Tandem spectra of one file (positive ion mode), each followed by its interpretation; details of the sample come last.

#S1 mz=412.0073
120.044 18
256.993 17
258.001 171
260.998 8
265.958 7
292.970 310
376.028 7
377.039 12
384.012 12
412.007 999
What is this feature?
C20H12Cl2N3OS+; most likely C20H11Cl2N3OS as [M+H]+. No structure assigned. Likely class: Quinolines and derivatives. Estimated probability 0.96. RT 285 s.
Peak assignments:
412.007 precursor
292.970 C13H7Cl2N2S+
256.993 C13H6ClN2S+
120.044 C7H6NO+
Ranked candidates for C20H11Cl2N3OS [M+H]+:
Pyonitrin D, Oc1ccccc1-c1nc(-c2nc3c(Cl)cccc3c3c(Cl)c[nH]c23)cs1 49%
Oc1ccccc1-c1nc(-c2nc3c(Cl)cc(Cl)cc3c3cc[nH]c23)cs1 (in silico) 6%
something else 45%

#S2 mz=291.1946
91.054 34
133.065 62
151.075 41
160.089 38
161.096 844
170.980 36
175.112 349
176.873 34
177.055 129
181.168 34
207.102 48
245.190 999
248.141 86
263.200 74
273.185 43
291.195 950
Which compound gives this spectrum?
Composition C18H27O3+; not identified further. Estimated probability 0.99. RT 286 s.
Peak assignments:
291.195 precursor
273.185 C18H25O2+ (loss of H2O)
263.200 C17H27O2+ (loss of CO)
245.190 C17H25O+ (loss of CH2O2)
207.102 C12H15O3+ (loss of C6H12)
177.055 C10H9O3+
175.112 C12H15O+
161.096 C11H13O+
151.075 C9H11O2+
133.065 C9H9O+

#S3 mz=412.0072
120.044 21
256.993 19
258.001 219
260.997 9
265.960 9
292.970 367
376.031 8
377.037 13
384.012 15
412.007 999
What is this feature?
C20H12Cl2N3OS+; most likely C20H11Cl2N3OS as [M+H]+. No structure assigned. Estimated probability 0.96. RT 288 s.
Peak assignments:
412.007 precursor
384.012 C19H12Cl2N3S+ (loss of CO)
292.970 C13H7Cl2N2S+
256.993 C13H6ClN2S+
120.044 C7H6NO+
Ranked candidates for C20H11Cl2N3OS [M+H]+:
Pyonitrin D, Oc1ccccc1-c1nc(-c2nc3c(Cl)cccc3c3c(Cl)c[nH]c23)cs1 49%
Oc1ccccc1-c1nc(-c2nc3c(Cl)cc(Cl)cc3c3cc[nH]c23)cs1 (in silico) 6%
something else 45%

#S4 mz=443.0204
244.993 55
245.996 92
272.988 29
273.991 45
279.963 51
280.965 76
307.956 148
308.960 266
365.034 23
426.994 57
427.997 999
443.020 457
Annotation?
Unknown. RT 290 s.

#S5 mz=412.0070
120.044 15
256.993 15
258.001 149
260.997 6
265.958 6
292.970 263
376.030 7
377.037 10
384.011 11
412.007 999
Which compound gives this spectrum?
C20H12Cl2N3OS+; most likely C20H11Cl2N3OS as [M+H]+. No structure assigned. Likely class: Quinolines and derivatives. Estimated probability 0.96. RT 291 s.
Peak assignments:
412.007 precursor
384.011 C19H12Cl2N3S+ (loss of CO)
292.970 C13H7Cl2N2S+
120.044 C7H6NO+
Ranked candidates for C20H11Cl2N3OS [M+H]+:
Pyonitrin D, Oc1ccccc1-c1nc(-c2nc3c(Cl)cccc3c3c(Cl)c[nH]c23)cs1 49%
Oc1ccccc1-c1nc(-c2nc3c(Cl)cc(Cl)cc3c3cc[nH]c23)cs1 (in silico) 6%
something else 45%

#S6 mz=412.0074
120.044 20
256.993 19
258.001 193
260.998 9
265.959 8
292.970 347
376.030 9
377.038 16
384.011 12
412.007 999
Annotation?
C20H12Cl2N3OS+; most likely C20H11Cl2N3OS as [M+H]+. No structure assigned. Likely class: Quinolines and derivatives. Estimated probability 0.96. RT 293 s.
Peak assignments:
412.007 precursor
292.970 C13H7Cl2N2S+
256.993 C13H6ClN2S+
120.044 C7H6NO+
Ranked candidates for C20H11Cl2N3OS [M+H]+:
Pyonitrin D, Oc1ccccc1-c1nc(-c2nc3c(Cl)cccc3c3c(Cl)c[nH]c23)cs1 49%
Oc1ccccc1-c1nc(-c2nc3c(Cl)cc(Cl)cc3c3cc[nH]c23)cs1 (in silico) 6%
something else 45%

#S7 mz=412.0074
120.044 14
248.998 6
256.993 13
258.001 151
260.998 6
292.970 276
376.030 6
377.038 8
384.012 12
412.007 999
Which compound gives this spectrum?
C20H12Cl2N3OS+; most likely C20H11Cl2N3OS as [M+H]+. No structure assigned. Likely class: Quinolines and derivatives. Estimated probability 0.96. RT 295 s.
Peak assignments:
412.007 precursor
384.012 C19H12Cl2N3S+ (loss of CO)
292.970 C13H7Cl2N2S+
120.044 C7H6NO+
Ranked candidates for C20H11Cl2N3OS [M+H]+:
Pyonitrin D, Oc1ccccc1-c1nc(-c2nc3c(Cl)cccc3c3c(Cl)c[nH]c23)cs1 49%
Oc1ccccc1-c1nc(-c2nc3c(Cl)cc(Cl)cc3c3cc[nH]c23)cs1 (in silico) 6%
something else 45%

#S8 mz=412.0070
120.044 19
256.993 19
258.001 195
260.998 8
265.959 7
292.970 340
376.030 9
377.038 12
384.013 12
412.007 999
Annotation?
C20H12Cl2N3OS+; most likely C20H11Cl2N3OS as [M+H]+. No structure assigned. Likely class: Quinolines and derivatives. Estimated probability 0.96. RT 298 s.
Peak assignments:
412.007 precursor
292.970 C13H7Cl2N2S+
256.993 C13H6ClN2S+
120.044 C7H6NO+
Ranked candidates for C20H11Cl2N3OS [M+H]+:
Pyonitrin D, Oc1ccccc1-c1nc(-c2nc3c(Cl)cccc3c3c(Cl)c[nH]c23)cs1 49%
Oc1ccccc1-c1nc(-c2nc3c(Cl)cc(Cl)cc3c3cc[nH]c23)cs1 (in silico) 6%
something else 45%

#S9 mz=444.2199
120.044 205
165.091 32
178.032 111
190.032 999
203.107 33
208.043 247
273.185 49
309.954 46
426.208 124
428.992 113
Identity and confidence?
C25H34NO4S+; most likely C25H33NO4S as [M+H]+. No structure assigned. Estimated probability 0.96. RT 300 s.
Peak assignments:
426.208 C25H32NO3S+ (loss of H2O)
273.185 C18H25O2+
208.043 C10H10NO2S+
190.032 C10H8NOS+
178.032 C9H8NOS+
120.044 C7H6NO+

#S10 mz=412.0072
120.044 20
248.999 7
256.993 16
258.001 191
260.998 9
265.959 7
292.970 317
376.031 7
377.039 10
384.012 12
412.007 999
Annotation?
C20H12Cl2N3OS+; most likely C20H11Cl2N3OS as [M+H]+. No structure assigned. Likely class: Quinolines and derivatives. Estimated probability 0.96. RT 301 s.
Peak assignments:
412.007 precursor
292.970 C13H7Cl2N2S+
120.044 C7H6NO+
Ranked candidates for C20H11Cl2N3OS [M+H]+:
Pyonitrin D, Oc1ccccc1-c1nc(-c2nc3c(Cl)cccc3c3c(Cl)c[nH]c23)cs1 49%
Oc1ccccc1-c1nc(-c2nc3c(Cl)cc(Cl)cc3c3cc[nH]c23)cs1 (in silico) 6%
something else 45%

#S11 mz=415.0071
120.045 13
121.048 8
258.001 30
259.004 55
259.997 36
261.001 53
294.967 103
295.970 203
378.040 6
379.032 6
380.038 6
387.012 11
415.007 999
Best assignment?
Not annotated. RT 301 s.

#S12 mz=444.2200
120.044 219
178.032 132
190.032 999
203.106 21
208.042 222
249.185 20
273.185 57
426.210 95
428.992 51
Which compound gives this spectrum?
C25H34NO4S+; most likely C25H33NO4S as [M+H]+. No structure assigned. Estimated probability 0.96. RT 303 s.
Peak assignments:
426.210 C25H32NO3S+ (loss of H2O)
273.185 C18H25O2+
208.042 C10H10NO2S+
190.032 C10H8NOS+
178.032 C9H8NOS+
120.044 C7H6NO+

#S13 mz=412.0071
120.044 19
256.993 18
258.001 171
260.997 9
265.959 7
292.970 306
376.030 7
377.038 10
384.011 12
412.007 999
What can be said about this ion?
C20H12Cl2N3OS+; most likely C20H11Cl2N3OS as [M+H]+. No structure assigned. Likely class: Quinolines and derivatives. Estimated probability 0.96. RT 303 s.
Peak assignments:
412.007 precursor
292.970 C13H7Cl2N2S+
256.993 C13H6ClN2S+
120.044 C7H6NO+
Ranked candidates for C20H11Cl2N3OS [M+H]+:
Pyonitrin D, Oc1ccccc1-c1nc(-c2nc3c(Cl)cccc3c3c(Cl)c[nH]c23)cs1 49%
Oc1ccccc1-c1nc(-c2nc3c(Cl)cc(Cl)cc3c3cc[nH]c23)cs1 (in silico) 6%
something else 45%

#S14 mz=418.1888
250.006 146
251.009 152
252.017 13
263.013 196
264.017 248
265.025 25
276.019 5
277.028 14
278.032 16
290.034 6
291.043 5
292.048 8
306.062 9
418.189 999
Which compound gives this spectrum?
No confident match or formula. RT 305 s.

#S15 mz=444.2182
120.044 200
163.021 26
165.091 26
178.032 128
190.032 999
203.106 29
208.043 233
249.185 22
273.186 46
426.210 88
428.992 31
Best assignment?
C25H34NO4S+; most likely C25H33NO4S as [M+H]+. No structure assigned. Estimated probability 0.96. RT 306 s.
Peak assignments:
426.210 C25H32NO3S+ (loss of H2O)
273.186 C18H25O2+
208.043 C10H10NO2S+
190.032 C10H8NOS+
178.032 C9H8NOS+
120.044 C7H6NO+

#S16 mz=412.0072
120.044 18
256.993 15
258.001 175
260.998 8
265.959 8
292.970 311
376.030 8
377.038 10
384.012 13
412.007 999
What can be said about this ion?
C20H12Cl2N3OS+; most likely C20H11Cl2N3OS as [M+H]+. No structure assigned. Likely class: Quinolines and derivatives. Estimated probability 0.96. RT 306 s.
Peak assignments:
412.007 precursor
384.012 C19H12Cl2N3S+ (loss of CO)
292.970 C13H7Cl2N2S+
256.993 C13H6ClN2S+
120.044 C7H6NO+
Ranked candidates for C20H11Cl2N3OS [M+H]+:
Pyonitrin D, Oc1ccccc1-c1nc(-c2nc3c(Cl)cccc3c3c(Cl)c[nH]c23)cs1 49%
Oc1ccccc1-c1nc(-c2nc3c(Cl)cc(Cl)cc3c3cc[nH]c23)cs1 (in silico) 6%
something else 45%

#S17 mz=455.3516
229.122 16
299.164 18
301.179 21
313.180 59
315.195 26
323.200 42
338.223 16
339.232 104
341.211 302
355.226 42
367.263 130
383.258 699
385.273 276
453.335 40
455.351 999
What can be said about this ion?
Composition C30H47O3+; not identified further. Estimated probability 0.94. RT 308 s.
Peak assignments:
455.351 precursor
385.273 C25H37O3+ (loss of C5H10)
383.258 C25H35O3+ (loss of C5H12)
367.263 C25H35O2+ (loss of C5H12O)
355.226 C23H31O3+
341.211 C22H29O3+
339.232 C23H31O2+
313.180 C20H25O3+

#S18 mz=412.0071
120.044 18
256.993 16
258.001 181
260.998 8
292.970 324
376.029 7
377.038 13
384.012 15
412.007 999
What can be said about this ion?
C20H12Cl2N3OS+; most likely C20H11Cl2N3OS as [M+H]+. No structure assigned. Likely class: Quinolines and derivatives. Estimated probability 0.96. RT 309 s.
Peak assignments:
412.007 precursor
384.012 C19H12Cl2N3S+ (loss of CO)
292.970 C13H7Cl2N2S+
120.044 C7H6NO+
Ranked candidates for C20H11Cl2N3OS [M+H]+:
Pyonitrin D, Oc1ccccc1-c1nc(-c2nc3c(Cl)cccc3c3c(Cl)c[nH]c23)cs1 49%
Oc1ccccc1-c1nc(-c2nc3c(Cl)cc(Cl)cc3c3cc[nH]c23)cs1 (in silico) 6%
something else 45%

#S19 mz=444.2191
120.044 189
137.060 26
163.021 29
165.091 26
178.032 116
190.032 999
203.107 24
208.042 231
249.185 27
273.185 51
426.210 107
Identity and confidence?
C25H34NO4S+; most likely C25H33NO4S as [M+H]+. No structure assigned. Estimated probability 0.97. RT 314 s.
Peak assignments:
426.210 C25H32NO3S+ (loss of H2O)
273.185 C18H25O2+
208.042 C10H10NO2S+
190.032 C10H8NOS+
178.032 C9H8NOS+
120.044 C7H6NO+

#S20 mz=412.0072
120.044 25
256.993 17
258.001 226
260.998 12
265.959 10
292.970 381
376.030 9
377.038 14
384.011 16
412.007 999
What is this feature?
C20H12Cl2N3OS+; most likely C20H11Cl2N3OS as [M+H]+. No structure assigned. Likely class: Quinolines and derivatives. Estimated probability 0.96. RT 314 s.
Peak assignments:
412.007 precursor
384.011 C19H12Cl2N3S+ (loss of CO)
292.970 C13H7Cl2N2S+
120.044 C7H6NO+
Ranked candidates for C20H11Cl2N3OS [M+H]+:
Pyonitrin D, Oc1ccccc1-c1nc(-c2nc3c(Cl)cccc3c3c(Cl)c[nH]c23)cs1 49%
Oc1ccccc1-c1nc(-c2nc3c(Cl)cc(Cl)cc3c3cc[nH]c23)cs1 (in silico) 6%
something else 45%

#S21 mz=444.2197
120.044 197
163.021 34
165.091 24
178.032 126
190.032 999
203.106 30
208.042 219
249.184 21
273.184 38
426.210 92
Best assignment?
C25H34NO4S+; most likely C25H33NO4S as [M+H]+. No structure assigned. Estimated probability 0.97. RT 316 s.
Peak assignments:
426.210 C25H32NO3S+ (loss of H2O)
208.042 C10H10NO2S+
190.032 C10H8NOS+
178.032 C9H8NOS+
120.044 C7H6NO+

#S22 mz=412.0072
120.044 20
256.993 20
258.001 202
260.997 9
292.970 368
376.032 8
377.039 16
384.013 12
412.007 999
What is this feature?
C20H12Cl2N3OS+; most likely C20H11Cl2N3OS as [M+H]+. No structure assigned. Likely class: Quinolines and derivatives. Estimated probability 0.96. RT 317 s.
Peak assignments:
412.007 precursor
292.970 C13H7Cl2N2S+
256.993 C13H6ClN2S+
120.044 C7H6NO+
Ranked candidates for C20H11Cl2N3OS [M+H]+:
Pyonitrin D, Oc1ccccc1-c1nc(-c2nc3c(Cl)cccc3c3c(Cl)c[nH]c23)cs1 49%
Oc1ccccc1-c1nc(-c2nc3c(Cl)cc(Cl)cc3c3cc[nH]c23)cs1 (in silico) 6%
something else 45%

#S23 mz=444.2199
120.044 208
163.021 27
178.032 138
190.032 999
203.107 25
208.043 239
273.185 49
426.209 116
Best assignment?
C25H34NO4S+; most likely C25H33NO4S as [M+H]+. No structure assigned. Estimated probability 0.97. RT 319 s.
Peak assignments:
426.209 C25H32NO3S+ (loss of H2O)
273.185 C18H25O2+
208.043 C10H10NO2S+
190.032 C10H8NOS+
178.032 C9H8NOS+
120.044 C7H6NO+

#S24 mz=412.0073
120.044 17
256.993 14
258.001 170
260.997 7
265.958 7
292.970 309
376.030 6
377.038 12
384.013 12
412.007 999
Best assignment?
C20H12Cl2N3OS+; most likely C20H11Cl2N3OS as [M+H]+. No structure assigned. Estimated probability 0.96. RT 319 s.
Peak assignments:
412.007 precursor
292.970 C13H7Cl2N2S+
256.993 C13H6ClN2S+
120.044 C7H6NO+
Ranked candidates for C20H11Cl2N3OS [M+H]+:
Pyonitrin D, Oc1ccccc1-c1nc(-c2nc3c(Cl)cccc3c3c(Cl)c[nH]c23)cs1 49%
Oc1ccccc1-c1nc(-c2nc3c(Cl)cc(Cl)cc3c3cc[nH]c23)cs1 (in silico) 6%
something else 45%

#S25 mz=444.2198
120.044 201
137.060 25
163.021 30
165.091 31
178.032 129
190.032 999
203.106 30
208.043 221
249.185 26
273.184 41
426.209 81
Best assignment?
C25H34NO4S+; most likely C25H33NO4S as [M+H]+. No structure assigned. Estimated probability 0.97. RT 322 s.
Peak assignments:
426.209 C25H32NO3S+ (loss of H2O)
273.184 C18H25O2+
208.043 C10H10NO2S+
190.032 C10H8NOS+
178.032 C9H8NOS+
120.044 C7H6NO+

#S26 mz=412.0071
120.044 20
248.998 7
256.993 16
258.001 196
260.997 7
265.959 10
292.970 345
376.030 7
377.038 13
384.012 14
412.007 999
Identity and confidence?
C20H12Cl2N3OS+; most likely C20H11Cl2N3OS as [M+H]+. No structure assigned. Likely class: Quinolines and derivatives. Estimated probability 0.96. RT 322 s.
Peak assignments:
412.007 precursor
384.012 C19H12Cl2N3S+ (loss of CO)
292.970 C13H7Cl2N2S+
256.993 C13H6ClN2S+
120.044 C7H6NO+
Ranked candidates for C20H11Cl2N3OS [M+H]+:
Pyonitrin D, Oc1ccccc1-c1nc(-c2nc3c(Cl)cccc3c3c(Cl)c[nH]c23)cs1 49%
Oc1ccccc1-c1nc(-c2nc3c(Cl)cc(Cl)cc3c3cc[nH]c23)cs1 (in silico) 6%
something else 45%

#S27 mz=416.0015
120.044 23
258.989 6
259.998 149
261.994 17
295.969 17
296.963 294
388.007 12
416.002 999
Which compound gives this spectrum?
Not annotated. RT 324 s.

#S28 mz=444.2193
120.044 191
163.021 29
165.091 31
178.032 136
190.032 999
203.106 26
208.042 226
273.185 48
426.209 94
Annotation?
C25H34NO4S+; most likely C25H33NO4S as [M+H]+. No structure assigned. Estimated probability 0.96. RT 324 s.
Peak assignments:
426.209 C25H32NO3S+ (loss of H2O)
273.185 C18H25O2+
208.042 C10H10NO2S+
190.032 C10H8NOS+
178.032 C9H8NOS+
120.044 C7H6NO+

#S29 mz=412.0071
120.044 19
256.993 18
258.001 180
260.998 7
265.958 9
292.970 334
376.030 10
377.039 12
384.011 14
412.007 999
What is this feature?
C20H12Cl2N3OS+; most likely C20H11Cl2N3OS as [M+H]+. No structure assigned. Likely class: Quinolines and derivatives. Estimated probability 0.96. RT 325 s.
Peak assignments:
412.007 precursor
384.011 C19H12Cl2N3S+ (loss of CO)
292.970 C13H7Cl2N2S+
120.044 C7H6NO+
Ranked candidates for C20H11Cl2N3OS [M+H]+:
Pyonitrin D, Oc1ccccc1-c1nc(-c2nc3c(Cl)cccc3c3c(Cl)c[nH]c23)cs1 49%
Oc1ccccc1-c1nc(-c2nc3c(Cl)cc(Cl)cc3c3cc[nH]c23)cs1 (in silico) 6%
something else 45%

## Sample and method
Organism or sample type: Pseudomonas
MS platform: Q Exactive
Fraction: 21
Method: collision energy 40
Data set: Fractions Pseudomonas
Accession: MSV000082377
